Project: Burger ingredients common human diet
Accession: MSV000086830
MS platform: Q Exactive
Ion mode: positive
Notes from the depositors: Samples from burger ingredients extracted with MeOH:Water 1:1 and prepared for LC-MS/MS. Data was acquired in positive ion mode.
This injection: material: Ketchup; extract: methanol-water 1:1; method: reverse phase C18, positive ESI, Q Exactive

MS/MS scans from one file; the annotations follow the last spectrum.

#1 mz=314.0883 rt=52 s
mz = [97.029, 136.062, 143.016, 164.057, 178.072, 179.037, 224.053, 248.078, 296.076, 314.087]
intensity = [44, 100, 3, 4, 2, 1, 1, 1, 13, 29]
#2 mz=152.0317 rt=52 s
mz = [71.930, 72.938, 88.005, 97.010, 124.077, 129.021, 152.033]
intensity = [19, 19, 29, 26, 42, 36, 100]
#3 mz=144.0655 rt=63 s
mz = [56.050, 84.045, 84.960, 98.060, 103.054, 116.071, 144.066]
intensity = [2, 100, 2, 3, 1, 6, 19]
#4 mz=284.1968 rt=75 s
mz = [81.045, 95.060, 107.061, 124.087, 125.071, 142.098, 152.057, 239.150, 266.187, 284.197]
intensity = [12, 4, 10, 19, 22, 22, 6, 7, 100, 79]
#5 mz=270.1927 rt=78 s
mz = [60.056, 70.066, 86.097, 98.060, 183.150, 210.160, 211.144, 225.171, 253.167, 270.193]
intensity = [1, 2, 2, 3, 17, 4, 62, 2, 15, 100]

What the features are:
1 (314.0883): Ion formula probably C14H12N5O4+.
Peaks: m/z 97.029 C5H5O2+; m/z 136.062 C5H6N5+; m/z 314.087 precursor
2 (152.0317): Not annotated.
3 (144.0655): Ion formula C6H10NO3+; adduct and structure open. Confidence 0.99.
Peaks: m/z 84.045 C4H6NO+ (loss of C2H4O2); m/z 116.071 C5H10NO2+ (loss of CO); m/z 144.066 precursor
4 (284.1968): C14H26N3O3+; most likely C14H25N3O3 as [M+H]+. No structure assigned.
Chance of each structure for C14H25N3O3 [M+H]+: CCCCCC(O)CC(=O)NC(CO)Cc1cnc[nH]1 (in silico), p=7%; CCC(O)CCCCC(=O)NC(CO)Cc1cnc[nH]1 (in silico), p=3%; O=C(CCCCCCCO)NC(CO)Cc1cnc[nH]1 (in silico), p=3%; not listed, p=87%
Peaks: m/z 81.045 C4H5N2+; m/z 95.060 C5H7N2+; m/z 107.061 C6H7N2+; m/z 124.087 C6H10N3+; m/z 125.071 C6H9N2O+; m/z 142.098 C6H12N3O+; m/z 266.187 C14H24N3O2+ (loss of H2O); m/z 284.197 precursor
5 (270.1927): C12H24N5O2+; most likely C12H23N5O2 as [M+H]+. No structure assigned. Class: Carboxylic acids and derivatives.
Chance of each structure for C12H23N5O2 [M+H]+: cyclo(L-Leu-Arg), CC(C)CC1NC(=O)C(CCCNC(=N)N)NC1=O, p=44%; CCC(C)C1NC(=O)C(CCCNC(=N)N)NC1=O (in silico), p=7%; not listed, p=49%
Peaks: m/z 98.060 C5H8NO+; m/z 183.150 C10H19N2O+ (loss of C2H5N3O); m/z 210.160 C11H20N3O+ (loss of CH4N2O); m/z 211.144 C11H19N2O2+ (loss of CH5N3); m/z 253.167 C12H21N4O2+ (loss of NH3); m/z 270.193 precursor
